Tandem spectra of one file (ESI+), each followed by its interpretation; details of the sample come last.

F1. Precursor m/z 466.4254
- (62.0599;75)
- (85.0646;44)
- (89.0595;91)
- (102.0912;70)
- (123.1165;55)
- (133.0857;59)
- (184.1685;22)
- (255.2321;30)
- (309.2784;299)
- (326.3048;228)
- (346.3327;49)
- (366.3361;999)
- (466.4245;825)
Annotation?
Likely formula C29H55NO3 ([M+H]+, ion C29H56NO3+). Likely class: Fatty Acyls. Eluted at 16.4 min.
Peak formulas, by exact mass: 62.0599 = C2H8NO+; 85.0646 = C5H9O+; 102.0912 = C5H12NO+; 123.1165 = C9H15+; 309.2784 = C20H37O2+ (C9H19NO lost); 326.3048 = C20H40NO2+ (C9H16O lost); 366.3361 = C23H44NO2+ (C6H12O lost); 466.4245 = C29H56NO3+ precursor
Structure candidates for C29H55NO3 [M+H]+, most likely first: CCCCCCCCC=CCCCCCCCC(=O)OCCN1C(C)(C)CC(O)CC1(C)C (in silico), p=0.17; not listed, p=0.83

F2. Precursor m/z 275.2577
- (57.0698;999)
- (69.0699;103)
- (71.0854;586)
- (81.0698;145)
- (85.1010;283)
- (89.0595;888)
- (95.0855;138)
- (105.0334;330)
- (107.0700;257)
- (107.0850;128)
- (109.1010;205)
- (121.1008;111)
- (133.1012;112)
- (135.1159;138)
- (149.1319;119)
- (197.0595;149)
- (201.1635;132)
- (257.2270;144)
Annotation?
Likely formula C16H34O3 ([M+H]+, ion C16H35O3+). Eluted at 16.4 min.
Peak formulas, by exact mass: 57.0698 = C4H9+; 69.0699 = C5H9+; 71.0854 = C5H11+; 81.0698 = C6H9+ (C10H26O3 lost); 85.1010 = C6H13+ (C10H22O3 lost); 95.0855 = C7H11+ (C9H24O3 lost); 107.0700 = C4H11O3+ (C12H24 lost); 107.0850 = C8H11+ (C8H24O3 lost); 109.1010 = C8H13+ (C8H22O3 lost); 121.1008 = C9H13+ (C7H22O3 lost); 135.1159 = C10H15+ (C6H20O3 lost); 149.1319 = C11H17+ (C5H18O3 lost)
Structure candidates for C16H34O3 [M+H]+, most likely first: 2-(2-dodecoxyethoxy)ethanol, CCCCCCCCCCCCOCCOCCO, p=0.30; 2-[2-(10-methylundecoxy)ethoxy]ethanol, CC(C)CCCCCCCCCOCCOCCO, p=0.04; 3-dodecoxy-2-methoxypropan-1-ol, CCCCCCCCCCCCOCC(CO)OC, p=0.03; not listed, p=0.63

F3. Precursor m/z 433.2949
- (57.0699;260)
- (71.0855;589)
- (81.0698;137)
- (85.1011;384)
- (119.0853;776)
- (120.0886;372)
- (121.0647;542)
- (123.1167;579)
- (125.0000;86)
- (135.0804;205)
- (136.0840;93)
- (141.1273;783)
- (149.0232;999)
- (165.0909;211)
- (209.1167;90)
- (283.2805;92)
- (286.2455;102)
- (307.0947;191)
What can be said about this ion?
The ion is C26H41O5+. Eluted at 16.4 min.
Peak formulas, by exact mass: 57.0699 = C4H9+; 71.0855 = C5H11+; 81.0698 = C6H9+; 85.1011 = C6H13+; 119.0853 = C9H11+; 121.0647 = C8H9O+; 123.1167 = C9H15+; 135.0804 = C9H11O+; 141.1273 = C9H17O+; 149.0232 = C8H5O3+; 165.0909 = C10H13O2+; 209.1167 = C12H17O3+

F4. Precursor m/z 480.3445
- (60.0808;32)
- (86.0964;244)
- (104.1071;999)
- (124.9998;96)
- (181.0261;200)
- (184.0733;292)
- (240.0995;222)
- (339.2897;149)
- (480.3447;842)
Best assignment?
Likely formula C24H50NO6P ([M+H]+, ion C24H51NO6P+). Likely class: Glycerophospholipids. Eluted at 16.4 min.
Peak formulas, by exact mass: 86.0964 = C5H12N+; 104.1071 = C5H14NO+; 124.9998 = C2H6O4P+; 181.0261 = C5H10O5P+; 184.0733 = C5H15NO4P+; 240.0995 = C8H19NO5P+; 339.2897 = C21H39O3+ (C3H12NO3P lost); 480.3447 = C24H51NO6P+ precursor

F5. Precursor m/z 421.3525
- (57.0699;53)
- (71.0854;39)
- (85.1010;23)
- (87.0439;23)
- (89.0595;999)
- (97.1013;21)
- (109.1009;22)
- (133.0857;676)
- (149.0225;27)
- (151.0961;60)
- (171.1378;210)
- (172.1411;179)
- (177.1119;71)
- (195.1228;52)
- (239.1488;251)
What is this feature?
Likely formula C23H48O6 ([M+H]+, ion C23H49O6+). Likely class: Organooxygen compounds. Eluted at 16.4 min.
Peak formulas, by exact mass: 57.0699 = C4H9+; 151.0961 = C6H15O4+; 171.1378 = C10H19O2+; 195.1228 = C8H19O5+; 239.1488 = C10H23O6+ (C13H26 lost)
Structure candidates for C23H48O6 [M+H]+, most likely first: 2-[2-[2-[2-(2-tridecoxyethoxy)ethoxy]ethoxy]ethoxy]ethanol, CCCCCCCCCCCCCOCCOCCOCCOCCOCCO, p=0.30; not listed, p=0.70

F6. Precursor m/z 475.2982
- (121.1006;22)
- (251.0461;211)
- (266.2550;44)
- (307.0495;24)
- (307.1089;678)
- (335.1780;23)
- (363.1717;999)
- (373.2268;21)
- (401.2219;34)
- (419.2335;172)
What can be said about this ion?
Likely formula C28H43O4P ([M+H]+, ion C28H44O4P+). Likely class: Organic phosphoric acids and derivatives. Eluted at 16.4 min.
Peak formulas, by exact mass: 251.0461 = C12H12O4P+; 307.1089 = C16H20O4P+ (C12H24 lost); 363.1717 = C20H28O4P+ (C8H16 lost); 419.2335 = C24H36O4P+ (C4H8 lost)
Structure candidates for C28H43O4P [M+H]+, most likely first: bis(2,4-ditert-butylphenyl) hydrogen phosphate, CC(C)(C)c1ccc(OP(=O)(O)Oc2ccc(C(C)(C)C)cc2C(C)(C)C)c(C(C)(C)C)c1, p=0.35; not listed, p=0.65

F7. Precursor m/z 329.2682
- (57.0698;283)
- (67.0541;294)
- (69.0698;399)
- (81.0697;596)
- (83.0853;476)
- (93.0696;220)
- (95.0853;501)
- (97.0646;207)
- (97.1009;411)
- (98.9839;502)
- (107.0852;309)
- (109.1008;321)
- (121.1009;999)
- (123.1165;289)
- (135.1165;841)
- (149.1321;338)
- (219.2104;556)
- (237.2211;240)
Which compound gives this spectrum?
Lipid MG 16:1 (C19H36O4, [M+H]+); chains and positions are not fixed. Eluted at 16.4 min.
Peak formulas, by exact mass: 57.0698 = C4H9+; 67.0541 = C5H7+; 69.0698 = C5H9+; 81.0697 = C6H9+; 83.0853 = C6H11+; 93.0696 = C7H9+; 95.0853 = C7H11+; 97.0646 = C6H9O+; 97.1009 = C7H13+; 107.0852 = C8H11+; 109.1008 = C8H13+; 121.1009 = C9H13+; 123.1165 = C9H15+; 135.1165 = C10H15+ (C9H22O4 lost); 149.1321 = C11H17+ (C8H20O4 lost); 219.2104 = C16H27+ (C3H10O4 lost); 237.2211 = C16H29O+ (C3H8O3 lost)

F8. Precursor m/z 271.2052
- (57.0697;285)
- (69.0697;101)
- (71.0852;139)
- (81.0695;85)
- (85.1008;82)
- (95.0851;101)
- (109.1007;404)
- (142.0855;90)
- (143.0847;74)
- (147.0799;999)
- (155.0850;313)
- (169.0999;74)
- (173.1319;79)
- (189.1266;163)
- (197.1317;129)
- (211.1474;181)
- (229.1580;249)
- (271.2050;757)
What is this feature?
The ion is C19H27O+. Eluted at 16.4 min.
Peak formulas, by exact mass: 57.0697 = C4H9+; 69.0697 = C5H9+; 71.0852 = C5H11+; 81.0695 = C6H9+ (C13H18O lost); 85.1008 = C6H13+ (C13H14O lost); 95.0851 = C7H11+ (C12H16O lost); 109.1007 = C8H13+ (C11H14O lost); 143.0847 = C11H11+ (C8H16O lost); 147.0799 = C10H11O+ (C9H16 lost); 155.0850 = C12H11+ (C7H16O lost); 169.0999 = C13H13+ (C6H14O lost); 173.1319 = C13H17+ (C6H10O lost); 189.1266 = C13H17O+ (C6H10 lost); 197.1317 = C15H17+ (C4H10O lost); 211.1474 = C16H19+ (C3H8O lost); 229.1580 = C16H21O+ (C3H6 lost); 271.2050 = C19H27O+ precursor

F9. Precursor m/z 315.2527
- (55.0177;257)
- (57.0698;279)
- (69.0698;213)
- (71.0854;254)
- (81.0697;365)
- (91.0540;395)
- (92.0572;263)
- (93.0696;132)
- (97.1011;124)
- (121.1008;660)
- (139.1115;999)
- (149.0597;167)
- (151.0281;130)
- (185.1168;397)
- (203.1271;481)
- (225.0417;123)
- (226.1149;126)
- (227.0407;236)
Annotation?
Level 3: C18H34O4 | [M+H]+ | Dibutyl sebacate or isomer | CCCCOC(=O)CCCCCCCCC(=O)OCCCC. Eluted at 16.5 min.
Peak formulas, by exact mass: 55.0177 = C3H3O+; 57.0698 = C4H9+; 69.0698 = C5H9+; 81.0697 = C6H9+; 91.0540 = C7H7+; 93.0696 = C7H9+; 97.1011 = C7H13+; 121.1008 = C9H13+ (C9H22O4 lost); 139.1115 = C9H15O+ (C9H20O3 lost); 185.1168 = C10H17O3+ (C8H18O lost); 203.1271 = C10H19O4+ (C8H16 lost)

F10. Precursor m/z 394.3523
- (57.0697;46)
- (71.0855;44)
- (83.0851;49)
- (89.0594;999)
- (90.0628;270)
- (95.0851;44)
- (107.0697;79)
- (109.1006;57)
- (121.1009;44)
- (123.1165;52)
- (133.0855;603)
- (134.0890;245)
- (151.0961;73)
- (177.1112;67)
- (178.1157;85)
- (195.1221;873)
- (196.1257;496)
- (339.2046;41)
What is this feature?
Likely formula C21H44O5 ([M+NH4]+, ion C21H48NO5+). Likely class: Organooxygen compounds. Eluted at 16.5 min.
Peak formulas, by exact mass: 57.0697 = C4H9+; 71.0855 = C5H11+; 83.0851 = C6H11+; 95.0851 = C7H11+; 107.0697 = C4H11O3+; 109.1006 = C8H13+; 121.1009 = C9H13+; 123.1165 = C9H15+; 151.0961 = C6H15O4+; 195.1221 = C8H19O5+ (C13H29N lost)
Structure candidates for C21H44O5 [M+NH4]+, most likely first: 2-[2-[2-(2-tridecoxyethoxy)ethoxy]ethoxy]ethanol, CCCCCCCCCCCCCOCCOCCOCCOCCO, p=0.13; 2-[2-[2-(2-tridecan-7-yloxyethoxy)ethoxy]ethoxy]ethanol, CCCCCCC(CCCCCC)OCCOCCOCCOCCO, p=0.06; CCCCCCCCCCCC(C)OCCOCCOCCOCCO (in silico), p=0.04; not listed, p=0.77

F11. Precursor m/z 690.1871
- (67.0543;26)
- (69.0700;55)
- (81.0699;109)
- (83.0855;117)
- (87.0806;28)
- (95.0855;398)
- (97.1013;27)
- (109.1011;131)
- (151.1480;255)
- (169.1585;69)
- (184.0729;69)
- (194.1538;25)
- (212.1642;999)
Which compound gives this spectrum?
Formula only (level 4): ion C28H36NO19+; adduct uncertain. Eluted at 16.6 min.
Peak formulas, by exact mass: 69.0700 = C5H9+; 81.0699 = C6H9+; 83.0855 = C6H11+; 95.0855 = C7H11+; 109.1011 = C8H13+; 151.1480 = C11H19+; 169.1585 = C11H21O+; 212.1642 = C12H22NO2+

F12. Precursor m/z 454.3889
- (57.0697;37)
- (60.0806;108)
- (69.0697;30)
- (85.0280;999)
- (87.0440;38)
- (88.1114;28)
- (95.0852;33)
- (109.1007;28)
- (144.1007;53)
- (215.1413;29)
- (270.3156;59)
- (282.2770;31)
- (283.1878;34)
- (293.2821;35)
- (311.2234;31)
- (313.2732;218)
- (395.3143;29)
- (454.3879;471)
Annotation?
Lipid: CAR 20:1 (C27H51NO4, [M+H]+). Eluted at 16.6 min.
Peak formulas, by exact mass: 60.0806 = C3H10N+; 85.0280 = C4H5O2+; 144.1007 = C7H14NO2+; 270.3156 = C18H40N+ (C9H12O4 lost); 313.2732 = C19H37O3+ (C8H15NO lost); 454.3879 = C27H52NO4+ precursor

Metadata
Source: Homo sapiens
Instrument: Orbitrap Eclipse
Sample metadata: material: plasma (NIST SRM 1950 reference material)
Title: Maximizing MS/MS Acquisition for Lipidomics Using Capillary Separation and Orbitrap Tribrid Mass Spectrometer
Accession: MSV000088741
